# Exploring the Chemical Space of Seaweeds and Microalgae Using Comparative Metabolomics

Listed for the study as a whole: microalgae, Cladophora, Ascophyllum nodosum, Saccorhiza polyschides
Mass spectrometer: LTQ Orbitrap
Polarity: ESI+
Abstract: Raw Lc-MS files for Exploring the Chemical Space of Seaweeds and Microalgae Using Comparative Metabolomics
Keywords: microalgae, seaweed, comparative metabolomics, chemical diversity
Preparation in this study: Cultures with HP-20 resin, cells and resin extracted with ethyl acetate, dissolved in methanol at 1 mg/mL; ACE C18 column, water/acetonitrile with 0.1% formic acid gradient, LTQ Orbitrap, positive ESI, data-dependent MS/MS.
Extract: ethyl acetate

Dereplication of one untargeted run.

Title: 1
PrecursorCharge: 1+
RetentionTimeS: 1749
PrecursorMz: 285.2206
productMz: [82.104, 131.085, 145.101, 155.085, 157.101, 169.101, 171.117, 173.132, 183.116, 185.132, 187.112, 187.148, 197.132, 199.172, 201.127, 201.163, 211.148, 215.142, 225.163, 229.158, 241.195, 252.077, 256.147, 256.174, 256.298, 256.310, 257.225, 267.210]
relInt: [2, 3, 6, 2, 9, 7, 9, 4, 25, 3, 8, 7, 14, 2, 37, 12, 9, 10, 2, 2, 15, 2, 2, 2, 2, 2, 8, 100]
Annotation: Ion formula probably C20H29O+. Confidence 0.82.
Peak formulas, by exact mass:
- 145.101 = C11H13+
- 157.101 = C12H13+
- 169.101 = C13H13+
- 171.117 = C13H15+
- 183.116 = C14H15+
- 187.112 = C13H15O+ loss of C7H14
- 187.148 = C14H19+ loss of C6H10O
- 197.132 = C15H17+ loss of C5H12O
- 201.127 = C14H17O+ loss of C6H12
- 201.163 = C15H21+ loss of C5H8O
- 211.148 = C16H19+ loss of C4H10O
- 215.142 = C15H19O+ loss of C5H10
- 241.195 = C18H25+ loss of C2H4O
- 267.210 = C20H27+ loss of H2O

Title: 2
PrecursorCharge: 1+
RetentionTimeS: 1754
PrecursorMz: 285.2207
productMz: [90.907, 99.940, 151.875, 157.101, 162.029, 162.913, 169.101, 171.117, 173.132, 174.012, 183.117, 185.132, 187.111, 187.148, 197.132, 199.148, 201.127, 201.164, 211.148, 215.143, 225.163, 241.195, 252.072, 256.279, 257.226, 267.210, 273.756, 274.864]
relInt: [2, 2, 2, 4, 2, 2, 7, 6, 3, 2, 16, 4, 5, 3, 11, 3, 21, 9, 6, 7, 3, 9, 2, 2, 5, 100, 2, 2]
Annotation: Ion formula probably C20H29O+. Confidence 0.82.
Peak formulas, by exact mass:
- 169.101 = C13H13+
- 171.117 = C13H15+
- 183.117 = C14H15+
- 185.132 = C14H17+
- 187.111 = C13H15O+ loss of C7H14
- 197.132 = C15H17+ loss of C5H12O
- 201.127 = C14H17O+ loss of C6H12
- 201.164 = C15H21+ loss of C5H8O
- 211.148 = C16H19+ loss of C4H10O
- 215.143 = C15H19O+ loss of C5H10
- 241.195 = C18H25+ loss of C2H4O
- 257.226 = C19H29+ loss of CO
- 267.210 = C20H27+ loss of H2O

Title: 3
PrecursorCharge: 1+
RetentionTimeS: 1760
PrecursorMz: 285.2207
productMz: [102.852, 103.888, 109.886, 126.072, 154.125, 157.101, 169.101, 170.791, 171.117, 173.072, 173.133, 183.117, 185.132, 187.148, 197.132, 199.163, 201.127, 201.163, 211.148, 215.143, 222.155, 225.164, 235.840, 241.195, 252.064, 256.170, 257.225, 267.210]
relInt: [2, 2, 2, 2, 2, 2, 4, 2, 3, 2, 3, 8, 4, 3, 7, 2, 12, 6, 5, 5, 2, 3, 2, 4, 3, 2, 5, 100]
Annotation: Ion formula probably C20H29O+. Confidence 0.82.
Peak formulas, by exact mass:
- 183.117 = C14H15+
- 197.132 = C15H17+ loss of C5H12O
- 201.127 = C14H17O+ loss of C6H12
- 201.163 = C15H21+ loss of C5H8O
- 211.148 = C16H19+ loss of C4H10O
- 215.143 = C15H19O+ loss of C5H10
- 241.195 = C18H25+ loss of C2H4O
- 267.210 = C20H27+ loss of H2O

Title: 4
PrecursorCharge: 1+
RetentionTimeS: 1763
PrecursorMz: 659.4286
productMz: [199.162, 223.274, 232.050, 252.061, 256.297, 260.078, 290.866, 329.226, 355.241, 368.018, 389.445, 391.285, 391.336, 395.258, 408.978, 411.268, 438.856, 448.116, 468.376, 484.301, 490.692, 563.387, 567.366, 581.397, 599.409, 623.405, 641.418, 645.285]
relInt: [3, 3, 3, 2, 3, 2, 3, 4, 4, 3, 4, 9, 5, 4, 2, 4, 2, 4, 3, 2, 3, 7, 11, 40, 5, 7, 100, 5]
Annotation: [M+H]+ of C42H58O6: Fucoxanthin, CC(=O)OC1CC(C)(C)C(=C=CC(C)=CC=CC(C)=CC=CC=C(C)C=CC=C(C)C(=O)CC23OC2(C)CC(O)CC3(C)C)C(C)(O)C1. Confidence 0.91.
Candidates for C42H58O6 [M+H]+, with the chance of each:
- Fucoxanthin, CC(=O)OC1CC(C)(C)C(=C=CC(C)=CC=CC(C)=CC=CC=C(C)C=CC=C(C)C(=O)CC23OC2(C)CC(O)CC3(C)C)C(C)(O)C1 0.91
- not listed 0.09
Peak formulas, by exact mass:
- 391.285 = C24H39O4+
- 391.336 = C29H43+
- 395.258 = C26H35O3+
- 563.387 = C40H51O2+ loss of C2H8O4
- 581.397 = C40H53O3+ loss of C2H6O3
- 599.409 = C40H55O4+ loss of C2H4O2
- 641.418 = C42H57O5+ loss of H2O

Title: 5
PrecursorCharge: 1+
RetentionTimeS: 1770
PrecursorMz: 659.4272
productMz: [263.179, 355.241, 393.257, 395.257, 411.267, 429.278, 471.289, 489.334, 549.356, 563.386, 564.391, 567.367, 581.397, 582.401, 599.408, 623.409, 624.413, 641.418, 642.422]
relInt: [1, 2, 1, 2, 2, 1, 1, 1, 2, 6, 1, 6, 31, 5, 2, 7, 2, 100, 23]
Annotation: Unknown.

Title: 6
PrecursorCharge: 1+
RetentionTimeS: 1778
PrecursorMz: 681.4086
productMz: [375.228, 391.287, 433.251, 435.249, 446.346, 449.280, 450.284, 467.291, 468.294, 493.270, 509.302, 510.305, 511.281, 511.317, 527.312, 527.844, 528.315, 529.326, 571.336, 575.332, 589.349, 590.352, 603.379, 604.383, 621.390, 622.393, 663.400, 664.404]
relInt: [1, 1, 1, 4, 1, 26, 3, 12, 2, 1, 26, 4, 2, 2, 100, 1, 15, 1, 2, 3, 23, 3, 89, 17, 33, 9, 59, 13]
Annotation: Unknown.

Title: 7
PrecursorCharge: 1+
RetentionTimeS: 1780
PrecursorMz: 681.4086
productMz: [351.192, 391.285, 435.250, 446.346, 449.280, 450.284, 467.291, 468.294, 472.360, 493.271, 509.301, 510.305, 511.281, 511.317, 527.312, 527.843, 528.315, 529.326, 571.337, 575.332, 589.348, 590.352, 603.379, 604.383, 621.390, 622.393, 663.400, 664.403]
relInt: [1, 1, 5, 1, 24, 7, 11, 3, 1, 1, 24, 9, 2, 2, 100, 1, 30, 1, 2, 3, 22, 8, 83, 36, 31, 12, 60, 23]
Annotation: No confident match or formula.

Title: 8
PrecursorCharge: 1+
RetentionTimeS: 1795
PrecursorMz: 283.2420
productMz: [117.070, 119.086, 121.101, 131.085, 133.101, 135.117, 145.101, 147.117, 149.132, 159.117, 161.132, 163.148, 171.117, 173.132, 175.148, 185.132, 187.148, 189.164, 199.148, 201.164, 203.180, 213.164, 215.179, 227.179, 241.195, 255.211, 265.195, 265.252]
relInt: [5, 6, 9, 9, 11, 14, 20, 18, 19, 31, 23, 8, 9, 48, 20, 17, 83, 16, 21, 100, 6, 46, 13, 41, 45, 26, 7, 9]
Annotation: The ion is C21H31+. Confidence 1.00.
Peak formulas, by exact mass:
- 117.070 = C9H9+
- 119.086 = C9H11+
- 121.101 = C9H13+
- 131.085 = C10H11+
- 133.101 = C10H13+
- 135.117 = C10H15+
- 145.101 = C11H13+
- 147.117 = C11H15+
- 149.132 = C11H17+
- 159.117 = C12H15+
- 161.132 = C12H17+
- 163.148 = C12H19+
- 171.117 = C13H15+
- 173.132 = C13H17+
- 175.148 = C13H19+
- 185.132 = C14H17+ loss of C7H14
- 187.148 = C14H19+ loss of C7H12
- 189.164 = C14H21+ loss of C7H10
- 199.148 = C15H19+ loss of C6H12
- 201.164 = C15H21+ loss of C6H10
- 203.180 = C15H23+ loss of C6H8
- 213.164 = C16H21+ loss of C5H10
- 215.179 = C16H23+ loss of C5H8
- 227.179 = C17H23+ loss of C4H8
- 241.195 = C18H25+ loss of C3H6
- 255.211 = C19H27+ loss of C2H4

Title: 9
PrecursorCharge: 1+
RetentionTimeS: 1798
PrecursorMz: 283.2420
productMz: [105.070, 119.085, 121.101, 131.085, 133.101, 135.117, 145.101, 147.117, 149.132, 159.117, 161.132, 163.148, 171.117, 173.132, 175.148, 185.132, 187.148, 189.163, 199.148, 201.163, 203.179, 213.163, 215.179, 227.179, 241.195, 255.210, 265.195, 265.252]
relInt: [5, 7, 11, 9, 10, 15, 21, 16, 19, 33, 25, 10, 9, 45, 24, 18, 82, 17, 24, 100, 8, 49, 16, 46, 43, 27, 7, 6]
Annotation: The ion is C21H31+. Confidence 1.00.
Peak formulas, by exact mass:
- 105.070 = C8H9+
- 119.085 = C9H11+
- 121.101 = C9H13+
- 131.085 = C10H11+
- 133.101 = C10H13+
- 135.117 = C10H15+
- 145.101 = C11H13+
- 147.117 = C11H15+
- 149.132 = C11H17+
- 159.117 = C12H15+
- 161.132 = C12H17+
- 163.148 = C12H19+
- 171.117 = C13H15+
- 173.132 = C13H17+
- 175.148 = C13H19+
- 185.132 = C14H17+ loss of C7H14
- 187.148 = C14H19+ loss of C7H12
- 189.163 = C14H21+ loss of C7H10
- 199.148 = C15H19+ loss of C6H12
- 201.163 = C15H21+ loss of C6H10
- 203.179 = C15H23+ loss of C6H8
- 213.163 = C16H21+ loss of C5H10
- 215.179 = C16H23+ loss of C5H8
- 227.179 = C17H23+ loss of C4H8
- 241.195 = C18H25+ loss of C3H6
- 255.210 = C19H27+ loss of C2H4

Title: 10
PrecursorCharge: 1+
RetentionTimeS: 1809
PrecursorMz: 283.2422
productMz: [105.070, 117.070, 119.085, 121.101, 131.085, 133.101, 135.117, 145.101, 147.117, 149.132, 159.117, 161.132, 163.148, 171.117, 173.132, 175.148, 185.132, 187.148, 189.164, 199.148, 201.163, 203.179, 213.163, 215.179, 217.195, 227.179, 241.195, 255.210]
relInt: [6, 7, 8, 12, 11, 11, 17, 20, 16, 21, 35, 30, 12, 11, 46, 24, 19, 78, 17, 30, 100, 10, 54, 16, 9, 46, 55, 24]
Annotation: The ion is C21H31+. Confidence 1.00.
Peak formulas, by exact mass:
- 105.070 = C8H9+
- 117.070 = C9H9+
- 119.085 = C9H11+
- 121.101 = C9H13+
- 131.085 = C10H11+
- 133.101 = C10H13+
- 135.117 = C10H15+
- 145.101 = C11H13+
- 147.117 = C11H15+
- 149.132 = C11H17+
- 159.117 = C12H15+
- 161.132 = C12H17+
- 163.148 = C12H19+
- 171.117 = C13H15+
- 173.132 = C13H17+
- 175.148 = C13H19+
- 185.132 = C14H17+ loss of C7H14
- 187.148 = C14H19+ loss of C7H12
- 189.164 = C14H21+ loss of C7H10
- 199.148 = C15H19+ loss of C6H12
- 201.163 = C15H21+ loss of C6H10
- 203.179 = C15H23+ loss of C6H8
- 213.163 = C16H21+ loss of C5H10
- 215.179 = C16H23+ loss of C5H8
- 217.195 = C16H25+ loss of C5H6
- 227.179 = C17H23+ loss of C4H8
- 241.195 = C18H25+ loss of C3H6
- 255.210 = C19H27+ loss of C2H4

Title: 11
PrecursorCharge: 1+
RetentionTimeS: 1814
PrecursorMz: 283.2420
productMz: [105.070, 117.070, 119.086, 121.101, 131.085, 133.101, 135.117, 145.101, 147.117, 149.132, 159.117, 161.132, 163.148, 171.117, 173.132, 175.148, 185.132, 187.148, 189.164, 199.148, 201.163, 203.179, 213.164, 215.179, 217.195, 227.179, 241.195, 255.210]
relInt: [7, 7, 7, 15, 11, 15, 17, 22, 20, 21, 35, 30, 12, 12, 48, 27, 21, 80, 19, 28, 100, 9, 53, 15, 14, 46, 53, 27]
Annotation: The ion is C21H31+. Confidence 1.00.
Peak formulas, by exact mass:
- 105.070 = C8H9+
- 117.070 = C9H9+
- 119.086 = C9H11+
- 121.101 = C9H13+
- 131.085 = C10H11+
- 133.101 = C10H13+
- 135.117 = C10H15+
- 145.101 = C11H13+
- 147.117 = C11H15+
- 149.132 = C11H17+
- 159.117 = C12H15+
- 161.132 = C12H17+
- 163.148 = C12H19+
- 171.117 = C13H15+
- 173.132 = C13H17+
- 175.148 = C13H19+
- 185.132 = C14H17+ loss of C7H14
- 187.148 = C14H19+ loss of C7H12
- 189.164 = C14H21+ loss of C7H10
- 199.148 = C15H19+ loss of C6H12
- 201.163 = C15H21+ loss of C6H10
- 203.179 = C15H23+ loss of C6H8
- 213.164 = C16H21+ loss of C5H10
- 215.179 = C16H23+ loss of C5H8
- 217.195 = C16H25+ loss of C5H6
- 227.179 = C17H23+ loss of C4H8
- 241.195 = C18H25+ loss of C3H6
- 255.210 = C19H27+ loss of C2H4

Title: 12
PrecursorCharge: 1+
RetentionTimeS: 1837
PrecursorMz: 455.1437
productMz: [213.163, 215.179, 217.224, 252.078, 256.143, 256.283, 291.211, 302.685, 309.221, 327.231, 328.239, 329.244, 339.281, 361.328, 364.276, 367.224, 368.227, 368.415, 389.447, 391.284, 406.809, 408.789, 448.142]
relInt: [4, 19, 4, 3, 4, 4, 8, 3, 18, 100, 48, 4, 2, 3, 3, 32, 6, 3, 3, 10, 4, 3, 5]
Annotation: No annotation.

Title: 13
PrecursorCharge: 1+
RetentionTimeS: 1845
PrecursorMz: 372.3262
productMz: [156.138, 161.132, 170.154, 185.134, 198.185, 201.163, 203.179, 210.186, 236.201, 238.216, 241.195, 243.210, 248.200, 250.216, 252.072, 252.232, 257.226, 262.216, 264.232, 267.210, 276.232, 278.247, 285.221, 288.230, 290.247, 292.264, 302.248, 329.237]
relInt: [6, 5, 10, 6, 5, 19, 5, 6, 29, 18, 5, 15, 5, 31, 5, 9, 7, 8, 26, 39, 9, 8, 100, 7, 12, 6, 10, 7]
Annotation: Ion formula probably C25H42NO+. Confidence 0.50.
Peak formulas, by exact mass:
- 156.138 = C9H18NO+
- 161.132 = C12H17+
- 170.154 = C10H20NO+
- 198.185 = C12H24NO+
- 201.163 = C15H21+
- 203.179 = C15H23+
- 210.186 = C13H24NO+
- 236.201 = C15H26NO+
- 238.216 = C15H28NO+
- 241.195 = C18H25+
- 243.210 = C18H27+
- 250.216 = C16H28NO+
- 252.232 = C16H30NO+
- 257.226 = C19H29+
- 262.216 = C17H28NO+
- 264.232 = C17H30NO+
- 276.232 = C18H30NO+ loss of C7H12
- 278.247 = C18H32NO+ loss of C7H10
- 285.221 = C20H29O+ loss of C5H13N
- 290.247 = C19H32NO+ loss of C6H10
- 292.264 = C19H34NO+ loss of C6H8
- 302.248 = C20H32NO+ loss of C5H10

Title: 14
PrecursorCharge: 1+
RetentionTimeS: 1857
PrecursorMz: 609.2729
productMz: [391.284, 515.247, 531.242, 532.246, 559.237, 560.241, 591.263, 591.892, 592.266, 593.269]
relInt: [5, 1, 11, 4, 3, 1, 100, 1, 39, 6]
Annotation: Unassigned.

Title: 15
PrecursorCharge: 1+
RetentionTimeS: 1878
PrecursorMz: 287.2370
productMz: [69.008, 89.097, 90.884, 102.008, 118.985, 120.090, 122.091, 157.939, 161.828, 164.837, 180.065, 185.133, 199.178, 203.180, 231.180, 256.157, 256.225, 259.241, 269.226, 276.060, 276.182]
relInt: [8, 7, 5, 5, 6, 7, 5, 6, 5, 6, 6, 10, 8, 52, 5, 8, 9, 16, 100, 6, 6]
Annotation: The ion is C20H31O+. Confidence 0.98.
Peak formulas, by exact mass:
- 89.097 = C5H13O+
- 185.133 = C14H17+
- 203.180 = C15H23+ loss of C5H8O
- 259.241 = C19H31+ loss of CO
- 269.226 = C20H29+ loss of H2O

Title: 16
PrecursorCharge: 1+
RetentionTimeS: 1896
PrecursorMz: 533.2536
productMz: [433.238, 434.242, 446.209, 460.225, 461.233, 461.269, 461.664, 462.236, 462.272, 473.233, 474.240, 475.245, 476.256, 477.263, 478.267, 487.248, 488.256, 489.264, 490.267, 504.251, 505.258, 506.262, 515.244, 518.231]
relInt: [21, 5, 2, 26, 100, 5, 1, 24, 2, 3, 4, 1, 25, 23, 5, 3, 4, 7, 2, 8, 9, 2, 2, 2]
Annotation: No annotation.

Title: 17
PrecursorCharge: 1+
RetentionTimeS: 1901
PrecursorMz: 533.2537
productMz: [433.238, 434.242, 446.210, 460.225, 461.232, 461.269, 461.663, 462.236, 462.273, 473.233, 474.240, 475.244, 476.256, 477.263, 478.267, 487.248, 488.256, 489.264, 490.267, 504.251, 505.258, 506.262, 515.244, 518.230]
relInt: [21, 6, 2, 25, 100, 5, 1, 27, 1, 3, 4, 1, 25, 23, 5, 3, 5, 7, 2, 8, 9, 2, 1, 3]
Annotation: Formula only (level 4): ion C32H37O7+; adduct uncertain.
Peak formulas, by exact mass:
- 433.238 = C28H33O4+
- 460.225 = C29H32O5+•
- 461.232 = C29H33O5+ loss of C3H4O2
- 461.269 = C30H37O4+ loss of C2O3
- 476.256 = C30H36O5+•
- 477.263 = C30H37O5+ loss of C2O2
- 489.264 = C31H37O5+ loss of CO2
- 505.258 = C31H37O6+ loss of CO

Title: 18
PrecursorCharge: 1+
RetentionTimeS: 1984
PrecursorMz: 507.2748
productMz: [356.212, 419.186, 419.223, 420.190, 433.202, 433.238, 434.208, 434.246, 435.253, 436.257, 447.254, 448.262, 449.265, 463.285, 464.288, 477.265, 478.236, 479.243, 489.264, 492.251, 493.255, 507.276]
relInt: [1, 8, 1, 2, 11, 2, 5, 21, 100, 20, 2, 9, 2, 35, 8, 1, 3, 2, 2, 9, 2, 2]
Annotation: Level 4: C31H39O6+.
Peak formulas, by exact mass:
- 419.186 = C26H27O5+ loss of C5H12O
- 433.202 = C27H29O5+ loss of C4H10O
- 434.246 = C28H34O4+•
- 435.253 = C28H35O4+ loss of C3H4O2
- 463.285 = C30H39O4+ loss of CO2
- 507.276 = C31H39O6+ precursor

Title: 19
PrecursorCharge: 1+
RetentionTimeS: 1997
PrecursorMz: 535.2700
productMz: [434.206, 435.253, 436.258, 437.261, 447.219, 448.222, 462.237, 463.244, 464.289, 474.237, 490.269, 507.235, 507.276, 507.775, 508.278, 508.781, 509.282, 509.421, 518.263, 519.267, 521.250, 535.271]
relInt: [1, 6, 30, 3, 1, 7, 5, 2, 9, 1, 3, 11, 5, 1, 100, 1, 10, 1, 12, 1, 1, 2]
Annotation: Not annotated.

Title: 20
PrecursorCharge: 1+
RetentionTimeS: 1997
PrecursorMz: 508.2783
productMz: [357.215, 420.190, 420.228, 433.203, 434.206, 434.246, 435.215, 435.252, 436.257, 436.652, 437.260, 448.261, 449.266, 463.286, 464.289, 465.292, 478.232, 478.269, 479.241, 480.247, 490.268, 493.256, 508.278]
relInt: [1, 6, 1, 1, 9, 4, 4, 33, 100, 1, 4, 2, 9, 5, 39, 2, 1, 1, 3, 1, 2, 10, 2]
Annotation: Unknown.

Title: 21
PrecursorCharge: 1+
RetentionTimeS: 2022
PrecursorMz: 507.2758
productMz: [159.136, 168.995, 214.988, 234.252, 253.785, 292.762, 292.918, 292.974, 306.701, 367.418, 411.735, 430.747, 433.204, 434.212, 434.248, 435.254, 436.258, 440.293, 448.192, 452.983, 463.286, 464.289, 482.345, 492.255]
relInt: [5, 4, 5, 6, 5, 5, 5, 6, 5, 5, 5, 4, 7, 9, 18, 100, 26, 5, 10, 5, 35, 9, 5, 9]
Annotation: Unassigned.

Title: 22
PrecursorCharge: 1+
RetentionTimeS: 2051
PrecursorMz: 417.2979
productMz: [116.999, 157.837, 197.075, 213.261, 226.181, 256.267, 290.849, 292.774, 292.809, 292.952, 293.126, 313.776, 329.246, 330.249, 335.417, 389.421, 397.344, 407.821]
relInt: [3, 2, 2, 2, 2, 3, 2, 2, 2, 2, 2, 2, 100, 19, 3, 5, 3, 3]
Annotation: Unassigned.
